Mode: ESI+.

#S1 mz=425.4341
389.413 = 125 = C28H53+ loss of 2 H2O | 151.148 = 98 = C11H19+ | 137.132 = 194 = C10H17+ | 127.111 = 134 = C8H15O+ | 123.116 = 455 = C9H15+ | 113.096 = 170 = C7H13O+ | 111.116 = 290 = C8H15+ | 109.101 = 859 = C8H13+ | 97.101 = 523 = C7H13+ | 95.085 = 999 = C7H11+
Best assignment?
C28H57O2+; most likely C28H56O2 as [M+H]+. No structure assigned. Observed at 1074 s.

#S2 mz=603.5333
603.534 = 999 = C39H71O4+ precursor | 375.255 = 431 | 265.252 = 537 = C18H33O+ | 149.132 = 333 = C11H17+ | 135.116 = 566 = C10H15+ | 123.116 = 315 = C9H15+ | 121.101 = 546 = C9H13+ | 109.101 = 723 = C8H13+ | 97.101 = 526 = C7H13+ | 95.085 = 941 = C7H11+
Annotation?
C39H71O4+; most likely C39H72O5 as [M+H-H2O]+. No structure assigned. Observed at 1079 s.

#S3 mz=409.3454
409.345 = 999 = C29H45O+ precursor | 173.096 = 157 = C12H13O+ | 161.096 = 42 = C11H13O+ | 159.080 = 58 = C11H11O+ | 149.132 = 39 = C11H17+ | 147.080 = 353 = C10H11O+ | 135.117 = 63 = C10H15+ | 121.064 = 121 = C8H9O+ | 109.101 = 54 = C8H13+ | 95.085 = 58 = C7H11+
Annotation?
The ion is C29H45O+. Class: Steroids and steroid derivatives. Observed at 1082 s.

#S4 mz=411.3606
411.361 = 409 = C29H47O+ precursor | 161.096 = 77 = C11H13O+ | 147.080 = 116 = C10H11O+ | 135.080 = 70 = C9H11O+ | 123.116 = 50 = C9H15+ | 121.064 = 999 = C8H9O+ | 111.116 = 39 | 109.101 = 72 = C8H13+ | 97.101 = 38 | 95.085 = 61 = C7H11+
Annotation?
The ion is C29H47O+. Observed at 1083 s.

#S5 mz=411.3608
411.361 = 218 = C29H47O+ precursor | 175.111 = 34 | 161.096 = 73 = C11H13O+ | 147.080 = 111 = C10H11O+ | 135.080 = 63 = C9H11O+ | 123.116 = 44 = C9H15+ | 121.064 = 999 = C8H9O+ | 111.116 = 35 | 109.101 = 61 = C8H13+ | 95.085 = 55 = C7H11+
Best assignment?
The ion is C29H47O+. Observed at 1092 s.

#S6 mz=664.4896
646.615 = 213 | 523.471 = 999 = C33H63O4+ | 509.512 = 50 | 300.289 = 128 = C18H38NO2+ | 282.278 = 120 = C18H36NO+ | 264.268 = 75 = C18H34N+ | 137.045 = 51 | 123.116 = 54 = C9H15+ | 109.101 = 59 = C8H13+ | 95.085 = 76 = C7H11+
Annotation?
PE 30:0, C35H70NO8P, [M+H]+; phosphatidylethanolamine by its class-specific fragments. Only the total of carbons and double bonds is known. Observed at 1104 s.

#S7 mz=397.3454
397.347 = 999 = C28H45O+ precursor | 161.132 = 126 = C12H17+ | 149.132 = 86 = C11H17+ | 147.117 = 137 = C11H15+ | 135.117 = 111 = C10H15+ | 125.132 = 274 = C9H17+ | 109.101 = 98 = C8H13+ | 109.064 = 494 = C7H9O+ | 97.064 = 553 = C6H9O+ | 95.085 = 96 = C7H11+
What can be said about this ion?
The ion is C28H45O+. Class: Steroids and steroid derivatives. Observed at 1104 s.

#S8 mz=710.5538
532.508 = 46 = C35H66NO2+ | 530.493 = 45 = C35H64NO2+ | 368.315 = 43 = C22H42NO3+ | 338.305 = 40 = C21H40NO2+ | 294.279 = 86 = C19H36NO+ | 277.271 = 33 | 276.268 = 999 = C19H34N+ | 272.258 = 117 = C16H34NO2+ | 259.242 = 116 = C19H31+ | 96.080 = 34
What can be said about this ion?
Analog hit: HexCer 34:3;O2 | [M+H]+ | delta +14.0157 | +CH2. Ion C41H76NO8+, neutral C41H75NO8. Suggests one more CH2 (methylated form or homolog). The formula is firmer than the structure. Observed at 1108 s.

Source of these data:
Source given for the study: soil microbial community
Mass spectrometer: LTQ Orbitrap Velos Pro
Sample metadata: treatment: rewetting with water to 19% gravimetric water; method: LC-MS/MS positive mode, reversed-phase lipidomics; time: 180 min after wet-up; material: arid grassland soil
Project: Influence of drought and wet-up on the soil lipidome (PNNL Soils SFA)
